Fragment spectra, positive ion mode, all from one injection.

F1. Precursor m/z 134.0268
Abundant [over 30%]: 58.994 [C2H3S+],88.021 [C3H6NS+] | Less abundant [5 to 30%]: 44.048,57.987,61.010 [C2H5S+],42.034 [C2H4N+],86.989 [C3H3OS+],76.016 | Low abundance [up to 5%]: 88.042
Assignment: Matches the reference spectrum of Thiazolidine-4-carboxylic acid. Formula C4H7NO2S, ion [M+H]+, structure O=C(O)C1CSCN1. Compound class: Organic acids and derivatives / Carboxylic acids and derivatives. tR 3.9 min.

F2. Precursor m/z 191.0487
Abundant [over 30%]: 88.021 [C3H6NS+] | Less abundant [5 to 30%]: 58.994 [C2H3S+],76.019 | Low abundance [up to 5%]: 44.048,61.012
Assignment: Likely formula C6H10N2O3S ([M+H]+, ion C6H11N2O3S+). Class: Carboxylic acids and derivatives. tR 3.9 min.
Possible structures for C6H10N2O3S [M+H]+ (probability): 2-[[(4R)-1,3-thiazolidine-4-carbonyl]amino]acetic acid, O=C(O)CNC(=O)C1CSCN1 (in silico) 22%; not listed 78%

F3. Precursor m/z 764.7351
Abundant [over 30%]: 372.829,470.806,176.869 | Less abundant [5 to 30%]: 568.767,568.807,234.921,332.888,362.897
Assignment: Not annotated. tR 4.1 min.

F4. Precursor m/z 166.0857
Abundant [over 30%]: 120.082 [C8H10N+ phenylalanine immonium],103.055 [C8H7+] | Less abundant [5 to 30%]: 77.039 [C6H5+ phenyl],93.069 [C7H9+],79.054 [C6H7+],91.054 [C7H7+ benzyl/tropylium]
Assignment: [M+H]+, C9H11NO2, NC(Cc1ccccc1)C(=O)O, Phenylalanine [level 2]. Class: Organic acids and derivatives > Carboxylic acids and derivatives. tR 4.1 min.

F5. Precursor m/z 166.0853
Abundant [over 30%]: 120.080 [C8H10N+ phenylalanine immonium],103.053 [C8H7+] | Less abundant [5 to 30%]: 77.037,93.067,91.051,79.057
Assignment: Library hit: Phenylalanine; C9H11NO2; [M+H]+; c1cccc(CC(N)C(=O)O)c1. Isomers are not excluded. Compound class: Carboxylic acids and derivatives. tR 4.2 min.

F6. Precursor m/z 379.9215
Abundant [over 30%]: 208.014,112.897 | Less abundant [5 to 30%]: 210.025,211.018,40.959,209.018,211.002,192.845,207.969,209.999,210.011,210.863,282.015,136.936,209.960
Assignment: No confident match or formula. tR 4.3 min.

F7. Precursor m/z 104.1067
Abundant [over 30%]: 60.082 [C3H10N+ protonated trimethylamine],58.064 [C3H8N+ dimethyliminium],44.049 [C2H6N+],45.033 [C2H5O+],45.056 | Less abundant [5 to 30%]: 104.109,59.071 | Low abundance [up to 5%]: 42.034 [C2H4N+],43.018 [C2H3O+]
Assignment: [M]+ of Choline (C5H14NO); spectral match. C[N+](C)(C)CCO. Compound class: Organic nitrogen compounds > Organonitrogen compounds. tR 4.3 min.

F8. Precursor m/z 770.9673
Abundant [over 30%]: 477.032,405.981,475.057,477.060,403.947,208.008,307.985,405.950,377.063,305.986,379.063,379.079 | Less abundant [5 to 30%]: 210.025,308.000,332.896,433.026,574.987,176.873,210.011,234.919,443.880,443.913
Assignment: Unknown. tR 4.3 min.

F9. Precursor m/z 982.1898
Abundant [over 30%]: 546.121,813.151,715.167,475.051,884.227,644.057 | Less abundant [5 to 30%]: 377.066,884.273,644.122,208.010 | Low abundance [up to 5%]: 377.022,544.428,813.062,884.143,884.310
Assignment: No annotation. tR 4.3 min.

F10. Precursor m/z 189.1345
Abundant [over 30%]: 70.065 [C4H8N+] | Less abundant [5 to 30%]: 60.057,130.084
Assignment: Likely formula C7H16N4O2 ([M+H]+, ion C7H17N4O2+). Class: Carboxylic acids and derivatives. tR 4.3 min.
Possible structures for C7H16N4O2 [M+H]+ (probability): Arginine methyl ester, COC(=O)C(N)CCCN=C(N)N 13%; not listed 87%

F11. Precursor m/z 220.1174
Abundant [over 30%]: 98.023 [C4H4NO2+],90.055 [C3H8NO2+],72.045 [C3H6NO+],70.028 [C3H4NO+],41.039 [C3H5+],43.018 [C2H3O+],69.072,86.099,124.072,142.084 | Less abundant [5 to 30%]: 57.069 [C4H9+],59.047,67.055 [C5H7+],85.062,85.069,96.085,113.061 [C6H9O2+],118.085,157.069,73.022,74.024 [C2H4NO2+],81.072
Assignment: Tentative: pantothenic acid (C9H17NO5, [M+H]+), CC(C)(CO)C(O)C(=O)NCCC(=O)O, or a close isomer. Class: Organooxygen compounds. tR 4.4 min.

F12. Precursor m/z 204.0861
Abundant [over 30%]: 138.055 [C7H8NO2+],96.044 [C5H6NO+],84.042,144.064 [C6H10NO3+],126.053 | Less abundant [5 to 30%]: 97.030,98.064,80.048,81.032,109.032,68.051,69.033 [C4H5O+],83.014,99.043 [C5H7O2+],43.017 [C2H3O+],55.019,55.054 [C4H7+],56.051,61.028 [C2H5O2+],82.064 [C5H8N+],110.058 | Low abundance [up to 5%]: 41.043
Assignment: Ion formula C8H14NO5+; adduct and structure open. This ion alone may not settle the call. tR 4.5 min.

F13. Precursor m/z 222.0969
Abundant [over 30%]: 138.051,96.044 [C5H6NO+],126.053 | Less abundant [5 to 30%]: 144.069,84.044 [C4H6NO+],98.060 [C5H8NO+],98.974,104.103,105.110,69.032 [C4H5O+],81.034 [C5H5O+],85.030,97.028 [C5H5O2+],109.027 [C6H5O2+],55.016,56.052,80.047 | Low abundance [up to 5%]: 41.043,43.019,44.048,53.034,54.984
Assignment: Likely formula C8H15NO6 ([M+H]+, ion C8H16NO6+). Class: Organooxygen compounds. tR 4.5 min.
Possible structures for C8H15NO6 [M+H]+ (probability): N-acetylglucosamine, CC(=O)NC1C(O)OC(CO)C(O)C1O 36%; N-Acetyl-D-Mannosamine, CC(=O)NC(C=O)C(O)C(O)C(O)CO 11%; CC(=O)NC(C(=O)C(O)CO)C(O)CO 4%; not listed 49%

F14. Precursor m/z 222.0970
Abundant [over 30%]: 138.055 [C7H8NO2+],96.045 [C5H6NO+] | Less abundant [5 to 30%]: 144.069,84.044 [C4H6NO+],97.027 [C5H5O2+],126.055 [C6H8NO2+],109.030,81.033 [C5H5O+],98.061 [C5H8NO+],69.031,98.972,70.066 [C4H8N+],41.039 [C3H5+],43.018 [C2H3O+]
Assignment: Likely formula C8H15NO6 ([M+H]+, ion C8H16NO6+). Class: Organooxygen compounds. tR 4.5 min.
Possible structures for C8H15NO6 [M+H]+ (probability): N-acetylglucosamine, CC(=O)NC1C(O)OC(CO)C(O)C1O 37%; N-Acetyl-D-Mannosamine, CC(=O)NC(C=O)C(O)C(O)C(O)CO 11%; CC(=O)NC(C(=O)C(O)CO)C(O)CO 4%; not listed 48%

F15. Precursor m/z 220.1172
Abundant [over 30%]: 90.053 [C3H8NO2+],98.023 [C4H4NO2+],72.044 [C3H6NO+],124.073,43.018 [C2H3O+],85.028,95.048 [C6H7O+],70.028 [C3H4NO+],85.063,87.033 | Less abundant [5 to 30%]: 67.054 [C5H7+],96.081 [C6H10N+],59.049 [C3H7O+],69.070 [C5H9+],86.033,142.083,57.066,73.030,113.061,116.034 [C4H6NO3+],74.022,202.104
Assignment: C9H17NO5, seen as [M+H]+. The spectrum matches pantothenic acid, CC(C)(CO)C(O)C(=O)NCCC(=O)O (MSI level 2). Belongs to Organic oxygen compounds > Organooxygen compounds. tR 4.5 min.

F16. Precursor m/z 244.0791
Abundant [over 30%]: 118.085 [C5H12NO2+],90.053 [C3H8NO2+],112.062,226.066 [C8H13NNaO5+] | Less abundant [5 to 30%]: 72.043,98.021 [C2H5NNaO2+],100.078,114.064
Assignment: Likely formula C8H15NO6 ([M+Na]+, ion C8H15NNaO6+). Class: Organooxygen compounds. This ion alone may not settle the call. tR 4.5 min.

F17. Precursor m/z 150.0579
Abundant [over 30%]: 61.010 [C2H5S+],56.048 | Less abundant [5 to 30%]: 87.024,74.024 | Low abundance [up to 5%]: 44.979 [CHS+]
Assignment: Likely formula C5H8O2S ([M+NH4]+, ion C5H12NO2S+). This ion alone may not settle the call. tR 4.5 min.

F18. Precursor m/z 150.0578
Abundant [over 30%]: 61.010 [C2H5S+],56.049 [C3H6N+] | Less abundant [5 to 30%]: 87.024,74.024 [C2H4NO2+] | Low abundance [up to 5%]: 84.044 [C4H6NO+]
Assignment: Level 2: Methionine | C5H11NO2S | [M+H]+ | C(CSC)C(N)C(=O)O. Belongs to Carboxylic acids and derivatives. tR 4.6 min.

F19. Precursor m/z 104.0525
Abundant [over 30%]: 60.081 [C3H10N+],58.065 [C3H8N+],61.010 [C2H5S+],45.033,44.050 [C2H6N+] | Less abundant [5 to 30%]: 45.056,45.989,56.047,59.075,42.035,44.978,69.036
Assignment: Likely formula C4H9NS ([M+H]+, ion C4H10NS+). tR 4.6 min.
Possible structures for C4H9NS [M+H]+ (probability): Thiomorpholine, C1CSCCN1 26%; 2-methyl-1,3-thiazolidine, CC1NCCS1 5%; not listed 69%

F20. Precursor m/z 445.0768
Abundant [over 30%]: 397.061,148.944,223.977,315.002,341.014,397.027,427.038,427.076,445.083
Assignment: Unassigned. tR 4.6 min.

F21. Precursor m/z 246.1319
Abundant [over 30%]: 85.029 [C4H5O2+] | Less abundant [5 to 30%]: 60.082 [C3H10N+] | Low abundance [up to 5%]: 144.112
Assignment: Level 3: CAR 4:1;O | C11H19NO5 | [M+H]+. The places of the oxygens and of any double bond are not determined. tR 4.6 min.

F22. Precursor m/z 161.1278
Abundant [over 30%]: 84.082 [C5H10N+] | Less abundant [5 to 30%]: 56.047,67.055 [C5H7+]
Assignment: Ion formula C7H17N2O2+; adduct and structure open. Class: Carboxylic acids and derivatives. tR 4.7 min.

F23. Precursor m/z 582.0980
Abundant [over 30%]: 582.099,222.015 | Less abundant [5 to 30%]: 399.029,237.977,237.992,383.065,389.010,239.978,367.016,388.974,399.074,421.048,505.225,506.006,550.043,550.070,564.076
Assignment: Unknown. tR 4.7 min.

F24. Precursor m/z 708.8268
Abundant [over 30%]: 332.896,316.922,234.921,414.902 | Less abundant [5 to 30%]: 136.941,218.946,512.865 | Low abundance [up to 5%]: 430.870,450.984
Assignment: Not annotated. tR 4.9 min.

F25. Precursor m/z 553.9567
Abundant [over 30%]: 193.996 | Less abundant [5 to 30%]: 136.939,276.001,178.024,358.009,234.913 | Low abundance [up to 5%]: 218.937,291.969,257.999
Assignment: Not annotated. tR 4.9 min.

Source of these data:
Organism: Homo sapiens
Mass spectrometer: ABI Sciex 6600 TripleTOF
Study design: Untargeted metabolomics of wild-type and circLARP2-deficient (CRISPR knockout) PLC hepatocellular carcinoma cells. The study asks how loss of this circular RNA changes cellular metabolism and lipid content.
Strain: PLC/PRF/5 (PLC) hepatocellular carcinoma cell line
Material: Cultured cells
Genotype: circLARP2 knockout
Run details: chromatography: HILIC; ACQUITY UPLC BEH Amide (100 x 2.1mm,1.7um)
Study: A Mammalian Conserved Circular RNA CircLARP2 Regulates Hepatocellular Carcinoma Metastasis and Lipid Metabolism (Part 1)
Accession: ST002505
